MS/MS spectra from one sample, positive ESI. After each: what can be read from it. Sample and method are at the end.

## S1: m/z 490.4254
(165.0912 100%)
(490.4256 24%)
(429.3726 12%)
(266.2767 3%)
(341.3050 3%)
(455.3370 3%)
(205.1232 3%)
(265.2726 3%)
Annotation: The ion is C31H56NO3+. Class: Prenol lipids. (p = 0.96). RT 14.0 min.
Peaks:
165.0912 = C10H13O2+
490.4256 = C31H56NO3+ precursor

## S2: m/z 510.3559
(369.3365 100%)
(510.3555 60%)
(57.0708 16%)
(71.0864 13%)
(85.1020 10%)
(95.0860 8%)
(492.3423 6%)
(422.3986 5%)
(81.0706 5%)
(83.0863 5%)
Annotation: lysophosphatidylethanolamine; LPE 20:0; C25H52NO7P; [M+H]+. RT 14.0 min.
Peaks:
57.0708 = C4H9+
71.0864 = C5H11+
81.0706 = C6H9+
83.0863 = C6H11+
85.1020 = C6H13+
95.0860 = C7H11+
369.3365 = C23H45O3+
510.3555 = C25H53NO7P+ precursor

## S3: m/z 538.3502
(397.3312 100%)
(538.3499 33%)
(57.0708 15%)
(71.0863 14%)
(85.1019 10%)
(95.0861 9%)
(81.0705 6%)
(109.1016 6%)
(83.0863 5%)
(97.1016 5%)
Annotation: The ion is C26H53NO8P+. (p = 1.00). RT 14.0 min.
Peaks:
57.0708 = C4H9+
71.0863 = C5H11+
81.0705 = C6H9+
83.0863 = C6H11+
85.1019 = C6H13+
95.0861 = C7H11+
97.1016 = C7H13+
109.1016 = C8H13+
397.3312 = C24H45O4+
538.3499 = C26H53NO8P+ precursor

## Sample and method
Species: Mus musculus
MS platform: Q Exactive
Study design: LC-MS/MS data from mouse whole brain lipid extracts and lipid standard mixes were acquired to support FDR-controlled metabolite annotation for imaging mass spectrometry. The runs differ mainly in collision energy and sample type (brain extract vs standard mix).
Sample metadata: genotype: wild type; method: reverse phase LC, Q Exactive, positive mode; extract: chloroform lipid extract, 3x diluted; material: whole brain
Data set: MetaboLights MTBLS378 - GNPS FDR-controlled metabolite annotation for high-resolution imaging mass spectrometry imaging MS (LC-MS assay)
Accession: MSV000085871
